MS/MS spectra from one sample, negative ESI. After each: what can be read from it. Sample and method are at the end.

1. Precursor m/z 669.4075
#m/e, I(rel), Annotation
55.0189, 1.8, C3H3O-
57.0345, 2.2, C3H5O-
59.0138, 27.7, C2H3O2-
61.9882, 4.5, 
71.0139, 25.1, C3H3O2-
72.9932, 1.2, C2HO3-
73.0295, 8.5, C3H5O2-
83.0139, 4.9, C4H3O2-
85.0295, 11.5, C4H5O2-
89.0245, 8.4, C3H5O3-
93.0349, 3.0, C6H5O-
95.0138, 3.2, C5H3O2-
99.0088, 3.0, C4H3O3-
101.0244, 20.6, C4H5O3-
111.0088, 2.9, C5H3O3-
113.0248, 8.9, C5H5O3-
119.0350, 2.4, C4H7O4-
135.0453, 2.0, C8H7O2-
137.0249, 2.3, C7H5O3-
161.0452, 1.9, C6H9O5-
181.0499, 1.2, C9H9O4-
281.0665, 4.4, C13H13O7-
299.2614, 1.5, 
345.3001, 2.8, C20H41O4-
442.4208, 1.3, 
507.3546, 9.1, C26H51O9-
669.4069, 100.0, C32H61O14- precursor
Assignment: The ion is C32H61O14-. Estimated probability 0.97. Collision energy 27.5.

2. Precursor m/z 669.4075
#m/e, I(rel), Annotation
55.0189, 2.5, C3H3O-
57.0344, 2.2, C3H5O-
59.0139, 51.0, C2H3O2-
61.9883, 2.1, 
71.0139, 35.7, C3H3O2-
73.0295, 7.9, C3H5O2-
83.0142, 4.5, C4H3O2-
85.0296, 14.9, C4H5O2-
89.0246, 15.9, C3H5O3-
95.0140, 3.4, C5H3O2-
99.0089, 3.4, C4H3O3-
101.0246, 23.0, C4H5O3-
111.0093, 2.9, C5H3O3-
113.0246, 13.4, C5H5O3-
119.0352, 5.8, C4H7O4-
161.0454, 3.7, C6H9O5-
179.0562, 2.1, C6H11O6-
507.3542, 17.1, C26H51O9-
669.4074, 100.0, C32H61O14- precursor
Assignment: Likely formula C32H62O14 ([M-H]-, ion C32H61O14-). Estimated probability 0.94. Collision energy 27.5.

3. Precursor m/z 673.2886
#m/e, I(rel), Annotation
59.0137, 12.2, C2H3O2-
61.9884, 8.2, 
80.0507, 7.6, C5H6N-
107.0377, 10.1, C6H5NO-•
122.0613, 48.9, C7H8NO-
134.0613, 17.9, C8H8NO-
136.0169, 6.7, 
152.0717, 60.7, C8H10NO2-
188.0709, 6.6, 
213.1032, 16.1, C13H13N2O-
239.1190, 11.8, C15H15N2O-
241.1357, 7.4, C15H17N2O-
253.0977, 7.5, C15H13N2O2-
265.0992, 6.1, C16H13N2O2-
278.0687, 7.0, 
285.1257, 26.2, C16H17N2O3-
293.0930, 21.9, C17H13N2O3-
293.1254, 6.7, 
294.0976, 8.6, 
295.1088, 16.2, C17H15N2O3-
307.1100, 8.4, C18H15N2O3-
337.0848, 9.0, C18H13N2O5-
358.1588, 10.5, C24H22O3-•
400.1649, 11.4, C21H24N2O6-•
412.1669, 7.1, C25H22N3O3-
460.1863, 11.3, 
474.2036, 7.6, C27H28N3O5-
504.1767, 16.2, C27H26N3O7-
518.1926, 26.7, C28H28N3O7-
550.2219, 38.0, 
565.2459, 81.0, 
566.2448, 6.7, 
597.2726, 9.3, C34H37N4O6- (C2H4O3 lost)
609.2356, 49.1, C34H33N4O7- (C2H8O2 lost)
641.2625, 100.0, C35H37N4O8- (CH4O lost)
673.2868, 19.4, C36H41N4O9- precursor
Assignment: Likely formula C36H42N4O9 ([M-H]-, ion C36H41N4O9-). Estimated probability 0.99. Collision energy 27.5.

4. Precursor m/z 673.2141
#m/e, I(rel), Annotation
121.0302, 4.0, C7H5O2-
122.0375, 5.1, 
123.0090, 9.6, 
124.0167, 15.4, C6H4O3-•
125.0247, 6.0, C6H5O3-
132.0219, 8.7, 
134.0374, 12.9, C8H6O2-•
137.0248, 5.3, C7H5O3-
138.0327, 4.3, 
139.0402, 6.8, C7H7O3-
149.0244, 7.9, C8H5O3-
150.0323, 23.8, C8H6O3-•
160.0167, 47.6, 
161.0247, 9.7, C9H5O3-
165.0558, 19.0, C9H9O3-
175.0401, 57.6, C10H7O3-
193.0509, 11.0, C10H9O4-
195.0663, 8.4, C10H11O4-
337.0930, 12.7, C16H17O8-
341.1031, 10.1, C19H17O6-
477.1404, 100.0, C23H25O11-
478.1438, 6.8, 
Assignment: Likely formula C33H38O15 ([M-H]-, ion C33H37O15-). Estimated probability 1.00. Collision energy 27.5.

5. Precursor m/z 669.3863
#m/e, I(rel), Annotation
59.0137, 3.1, C2H3O2-
61.9883, 3.5, 
62.9845, 1.3, 
93.8753, 1.5, 
123.0813, 1.4, C8H11O-
126.0420, 1.4, 
150.0688, 30.9, C9H10O2-•
163.0766, 13.2, C10H11O2-
164.0844, 7.8, C10H12O2-•
179.0344, 1.4, C9H7O4-
179.1081, 17.0, C11H15O2-
185.1186, 3.8, C10H17O3-
227.1734, 1.4, 
270.0524, 1.6, 
325.2383, 2.3, C19H33O4-
327.2177, 13.4, C18H31O5-
461.4964, 1.5, 
489.3232, 2.7, C29H45O6-
506.3247, 17.0, C29H46O7-•
507.3332, 28.9, C29H47O7-
508.3367, 2.6, 
512.8043, 1.4, 
669.3863, 100.0, C35H57O12- precursor
Assignment: The ion is C35H57O12-. Estimated probability 0.98. Collision energy 27.5.

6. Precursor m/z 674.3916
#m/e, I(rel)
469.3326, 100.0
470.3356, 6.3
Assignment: Unassigned. Collision energy 27.5.

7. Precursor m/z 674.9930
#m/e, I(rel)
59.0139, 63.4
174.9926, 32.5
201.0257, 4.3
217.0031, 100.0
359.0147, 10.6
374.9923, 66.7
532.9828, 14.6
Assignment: Unassigned. Collision energy 27.5.

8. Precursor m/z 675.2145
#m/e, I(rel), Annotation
59.0139, 10.2, C2H3O2-
71.0140, 5.2, C3H3O2-
96.9603, 5.7, 
101.0244, 4.0, C4H5O3-
124.0168, 7.4, 
125.0246, 17.1, C6H5O3-
133.0297, 9.8, C8H5O2-
134.0374, 8.1, 
135.0454, 88.4, C8H7O2-
149.9962, 10.3, 
161.0246, 32.8, C9H5O3-
168.0064, 17.9, C7H4O5-•
177.0562, 4.3, C10H9O3-
179.0352, 100.0, C9H7O4-
193.0508, 11.7, C10H9O4-
221.0456, 5.6, C11H9O5-
341.0877, 8.3, C15H17O9-
383.0985, 17.3, C17H19O10-
513.1612, 22.0, C23H29O13-
513.2711, 6.1, 
615.1948, 6.2, C27H35O16- (C2H4O2 lost)
675.2146, 30.6, C29H39O18- precursor
Assignment: Likely formula C29H40O18 ([M-H]-, ion C29H39O18-). Estimated probability 0.83. Collision energy 27.5.

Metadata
Species named by the depositors: Clematis chinensis
Instrument: Q Exactive
Study: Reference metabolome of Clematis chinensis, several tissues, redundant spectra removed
